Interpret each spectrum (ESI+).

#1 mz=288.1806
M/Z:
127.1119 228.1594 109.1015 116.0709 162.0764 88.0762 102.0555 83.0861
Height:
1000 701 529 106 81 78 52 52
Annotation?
Ion formula C14H26NO5+; adduct and structure open. RT = 0.7 min.
Annotated peaks: 228.1594 = C12H22NO3+ loss of C2H4O2; 162.0764 = C6H12NO4+; 127.1119 = C8H15O+; 116.0709 = C5H10NO2+; 109.1015 = C8H13+; 102.0555 = C4H8NO2+; 88.0762 = C4H10NO+; 83.0861 = C6H11+

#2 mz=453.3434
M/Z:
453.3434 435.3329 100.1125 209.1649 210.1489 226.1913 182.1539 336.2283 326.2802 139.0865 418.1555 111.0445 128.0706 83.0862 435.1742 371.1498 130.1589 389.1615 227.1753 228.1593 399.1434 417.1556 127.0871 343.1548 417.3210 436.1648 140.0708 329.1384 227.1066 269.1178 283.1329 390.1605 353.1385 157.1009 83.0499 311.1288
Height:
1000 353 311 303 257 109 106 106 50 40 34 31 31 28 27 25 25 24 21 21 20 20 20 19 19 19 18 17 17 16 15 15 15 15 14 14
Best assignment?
Ion formula C24H45N4O4+; adduct and structure open. RT = 4.7 min.
Annotated peaks: 453.3434 = C24H45N4O4+ (precursor); 435.3329 = C24H43N4O3+ loss of H2O; 336.2283 = C18H30N3O3+; 326.2802 = C18H36N3O2+; 227.1753 = C12H23N2O2+; 227.1066 = C15H15O2+; 226.1913 = C12H24N3O+; 210.1489 = C12H20NO2+; 209.1649 = C12H21N2O+; 182.1539 = C11H20NO+; 157.1009 = C12H13+; 140.0708 = C7H10NO2+; 139.0865 = C7H11N2O+; 130.1589 = C8H20N+; 128.0706 = C6H10NO2+; 127.0871 = C6H11N2O+; 111.0445 = C6H7O2+; 100.1125 = C6H14N+; 83.0862 = C6H11+; 83.0499 = C5H7O+

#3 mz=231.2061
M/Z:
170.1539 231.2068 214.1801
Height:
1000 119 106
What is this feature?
Ion C12H27N2O2+, likely [M+H]+ of C12H26N2O2; structure open. RT = 5.1 min.
Candidates for C12H26N2O2 [M+H]+, with the chance of each: N-[2-(2-hydroxyethylamino)ethyl]octanamide, CCCCCCCC(=O)NCCNCCO: 0.15; not listed: 0.85
Annotated peaks: 231.2068 = C12H27N2O2+ (precursor); 214.1801 = C12H24NO2+ loss of NH3; 170.1539 = C10H20NO+ loss of C2H7NO

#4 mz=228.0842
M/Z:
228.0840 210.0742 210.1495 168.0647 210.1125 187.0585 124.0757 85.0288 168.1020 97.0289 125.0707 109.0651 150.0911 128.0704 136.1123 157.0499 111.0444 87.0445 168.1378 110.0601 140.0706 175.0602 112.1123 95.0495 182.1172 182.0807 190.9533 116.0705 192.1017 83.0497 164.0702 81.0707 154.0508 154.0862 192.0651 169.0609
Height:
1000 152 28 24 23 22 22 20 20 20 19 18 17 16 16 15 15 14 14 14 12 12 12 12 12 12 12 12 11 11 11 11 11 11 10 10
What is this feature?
Ion C8H15NNaO5+, likely [M+Na]+ of C8H15NO5; structure open. RT = 0.7 min.
Annotated peaks: 228.0840 = C8H15NNaO5+ (precursor); 210.0742 = C8H13NNaO4+ loss of H2O; 187.0585 = C6H12NaO5+ loss of C2H3N; 175.0602 = C7H11O5+ loss of CH4NNa; 157.0499 = C7H9O4+ loss of CH6NNaO; 154.0862 = C8H12NO2+ loss of H3NaO3; 154.0508 = C7H8NO3+ loss of CH7NaO2; 140.0706 = C7H10NO2+ loss of CH5NaO3; 128.0704 = C6H10NO2+; 124.0757 = C7H10NO+; 116.0705 = C5H10NO2+; 111.0444 = C6H7O2+; 110.0601 = C6H8NO+; 109.0651 = C7H9O+; 97.0289 = C5H5O2+; 95.0495 = C6H7O+; 87.0445 = C4H7O2+; 85.0288 = C4H5O2+; 83.0497 = C5H7O+; 81.0707 = C6H9+

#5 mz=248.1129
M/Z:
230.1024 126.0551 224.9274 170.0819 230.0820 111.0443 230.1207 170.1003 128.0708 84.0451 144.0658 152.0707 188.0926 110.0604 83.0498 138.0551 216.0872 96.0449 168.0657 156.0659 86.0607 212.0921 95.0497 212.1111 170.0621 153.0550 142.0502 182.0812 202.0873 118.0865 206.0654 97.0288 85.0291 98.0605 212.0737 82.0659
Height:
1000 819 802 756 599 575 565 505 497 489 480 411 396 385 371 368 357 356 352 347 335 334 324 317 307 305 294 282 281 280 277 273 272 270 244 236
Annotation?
Ion formula C10H18NO6+; adduct and structure open. RT = 0.8 min.
Annotated peaks: 230.1024 = C10H16NO5+ loss of H2O; 216.0872 = C9H14NO5+ loss of CH4O; 212.0921 = C10H14NO4+ loss of 2 H2O; 188.0926 = C8H14NO4+ loss of C2H4O2; 182.0812 = C9H12NO3+ loss of CH6O3; 170.0819 = C8H12NO3+ loss of C2H6O3; 168.0657 = C8H10NO3+ loss of C2H8O3; 156.0659 = C7H10NO3+ loss of C3H8O3; 153.0550 = C8H9O3+ loss of C2H9NO3; 152.0707 = C8H10NO2+ loss of C2H8O4; 144.0658 = C6H10NO3+; 142.0502 = C6H8NO3+; 138.0551 = C7H8NO2+; 128.0708 = C6H10NO2+; 126.0551 = C6H8NO2+; 118.0865 = C5H12NO2+; 111.0443 = C6H7O2+; 110.0604 = C6H8NO+; 98.0605 = C5H8NO+; 97.0288 = C5H5O2+; 96.0449 = C5H6NO+; 95.0497 = C6H7O+; 86.0607 = C4H8NO+; 85.0291 = C4H5O2+; 84.0451 = C4H6NO+; 83.0498 = C5H7O+; 82.0659 = C5H8N+

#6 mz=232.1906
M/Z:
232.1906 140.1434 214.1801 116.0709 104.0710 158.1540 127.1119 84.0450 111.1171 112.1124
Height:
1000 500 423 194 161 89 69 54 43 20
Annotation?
Ion C12H26NO3+, likely [M+H]+ of C12H25NO3; structure open. Class: Carboxylic acids and derivatives. RT = 4.0 min.
Annotated peaks: 232.1906 = C12H26NO3+ (precursor); 214.1801 = C12H24NO2+ loss of H2O; 158.1540 = C9H20NO+ loss of C3H6O2; 140.1434 = C9H18N+ loss of C3H8O3; 127.1119 = C8H15O+; 116.0709 = C5H10NO2+; 111.1171 = C8H15+; 104.0710 = C4H10NO2+; 84.0450 = C4H6NO+

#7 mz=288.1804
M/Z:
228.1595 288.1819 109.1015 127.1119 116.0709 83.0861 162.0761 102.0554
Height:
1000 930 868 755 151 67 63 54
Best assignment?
Ion formula C14H26NO5+; adduct and structure open. RT = 2.5 min.
Annotated peaks: 288.1819 = C14H26NO5+ (precursor); 228.1595 = C12H22NO3+ loss of C2H4O2; 162.0761 = C6H12NO4+; 127.1119 = C8H15O+; 116.0709 = C5H10NO2+; 109.1015 = C8H13+; 102.0554 = C4H8NO2+; 83.0861 = C6H11+

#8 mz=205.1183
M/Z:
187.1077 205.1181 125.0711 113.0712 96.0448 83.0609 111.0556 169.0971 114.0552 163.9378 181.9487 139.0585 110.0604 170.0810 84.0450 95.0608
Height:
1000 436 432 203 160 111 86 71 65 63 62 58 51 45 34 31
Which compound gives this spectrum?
Ion C8H17N2O4+, likely [M+H]+ of C8H16N2O4; structure open. RT = 0.6 min.
Annotated peaks: 205.1181 = C8H17N2O4+ (precursor); 187.1077 = C8H15N2O3+ loss of H2O; 170.0810 = C8H12NO3+ loss of H2O + NH3; 169.0971 = C8H13N2O2+ loss of 2 H2O; 125.0711 = C6H9N2O+ loss of C2H8O3; 114.0552 = C5H8NO2+ loss of C3H9NO2; 113.0712 = C5H9N2O+ loss of C3H8O3; 111.0556 = C5H7N2O+ loss of C3H10O3; 110.0604 = C6H8NO+ loss of C2H9NO3; 96.0448 = C5H6NO+; 83.0609 = C4H7N2+

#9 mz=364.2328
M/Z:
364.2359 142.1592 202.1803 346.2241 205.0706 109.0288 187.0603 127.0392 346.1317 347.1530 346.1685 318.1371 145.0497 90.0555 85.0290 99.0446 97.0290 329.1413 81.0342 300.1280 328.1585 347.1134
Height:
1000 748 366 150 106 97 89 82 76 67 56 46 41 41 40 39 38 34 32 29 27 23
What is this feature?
Ion C17H34NO7+, likely [M+H]+ of C17H33NO7; structure open. RT = 4.6 min.
Candidates for C17H33NO7 [M+H]+, with the chance of each: CCCCCCCCNCCC(=O)OCC1OC(O)C(O)C(O)C1O (in silico): 0.08; CCCCCCCCNCCC(=O)OCC(O)C(O)C(O)C(O)C=O (in silico): 0.04; not listed: 0.88
Annotated peaks: 364.2359 = C17H34NO7+ (precursor); 346.2241 = C17H32NO6+ loss of H2O; 205.0706 = C8H13O6+; 202.1803 = C11H24NO2+; 187.0603 = C8H11O5+; 145.0497 = C6H9O4+; 142.1592 = C9H20N+; 127.0392 = C6H7O3+; 109.0288 = C6H5O2+; 99.0446 = C5H7O2+; 97.0290 = C5H5O2+; 90.0555 = C3H8NO2+; 85.0290 = C4H5O2+; 81.0342 = C5H5O+

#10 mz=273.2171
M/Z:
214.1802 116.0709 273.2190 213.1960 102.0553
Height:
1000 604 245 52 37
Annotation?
Ion C14H29N2O3+, likely [M+H]+ of C14H28N2O3; structure open. RT = 4.9 min.
Annotated peaks: 273.2190 = C14H29N2O3+ (precursor); 214.1802 = C12H24NO2+ loss of C2H5NO; 213.1960 = C12H25N2O+ loss of C2H4O2; 116.0709 = C5H10NO2+

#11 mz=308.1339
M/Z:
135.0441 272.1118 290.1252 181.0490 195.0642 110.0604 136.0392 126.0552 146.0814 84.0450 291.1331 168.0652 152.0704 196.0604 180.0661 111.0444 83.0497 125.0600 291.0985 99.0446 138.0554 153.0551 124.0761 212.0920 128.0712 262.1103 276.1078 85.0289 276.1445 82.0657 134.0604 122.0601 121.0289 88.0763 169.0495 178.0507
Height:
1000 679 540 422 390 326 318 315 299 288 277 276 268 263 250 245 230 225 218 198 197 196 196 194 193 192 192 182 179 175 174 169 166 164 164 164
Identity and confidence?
Ion C12H22NO8+, likely [M+H]+ of C12H21NO8; structure open. RT = 0.9 min.
Annotated peaks: 290.1252 = C12H20NO7+ loss of H2O; 276.1078 = C11H18NO7+ loss of CH4O; 212.0920 = C10H14NO4+ loss of C2H8O4; 196.0604 = C9H10NO4+; 180.0661 = C9H10NO3+; 178.0507 = C9H8NO3+; 169.0495 = C8H9O4+; 168.0652 = C8H10NO3+; 153.0551 = C8H9O3+; 152.0704 = C8H10NO2+; 146.0814 = C6H12NO3+; 138.0554 = C7H8NO2+; 136.0392 = C7H6NO2+; 135.0441 = C8H7O2+; 134.0604 = C8H8NO+; 128.0712 = C6H10NO2+; 126.0552 = C6H8NO2+; 125.0600 = C7H9O2+; 124.0761 = C7H10NO+; 122.0601 = C7H8NO+; 121.0289 = C7H5O2+; 111.0444 = C6H7O2+; 110.0604 = C6H8NO+; 99.0446 = C5H7O2+; 88.0763 = C4H10NO+; 85.0289 = C4H5O2+; 84.0450 = C4H6NO+; 83.0497 = C5H7O+; 82.0657 = C5H8N+

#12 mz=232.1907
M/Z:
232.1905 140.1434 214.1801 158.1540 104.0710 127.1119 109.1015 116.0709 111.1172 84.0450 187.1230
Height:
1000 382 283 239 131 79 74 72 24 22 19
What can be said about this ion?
Ion C12H26NO3+, likely [M+H]+ of C12H25NO3; structure open. Class: Carboxylic acids and derivatives. RT = 3.2 min.
Annotated peaks: 232.1905 = C12H26NO3+ (precursor); 214.1801 = C12H24NO2+ loss of H2O; 158.1540 = C9H20NO+ loss of C3H6O2; 140.1434 = C9H18N+ loss of C3H8O3; 127.1119 = C8H15O+; 116.0709 = C5H10NO2+; 111.1172 = C8H15+; 109.1015 = C8H13+; 104.0710 = C4H10NO2+; 84.0450 = C4H6NO+

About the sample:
Source given for the study: environmental samples
Acquired on: Q Exactive
Preparation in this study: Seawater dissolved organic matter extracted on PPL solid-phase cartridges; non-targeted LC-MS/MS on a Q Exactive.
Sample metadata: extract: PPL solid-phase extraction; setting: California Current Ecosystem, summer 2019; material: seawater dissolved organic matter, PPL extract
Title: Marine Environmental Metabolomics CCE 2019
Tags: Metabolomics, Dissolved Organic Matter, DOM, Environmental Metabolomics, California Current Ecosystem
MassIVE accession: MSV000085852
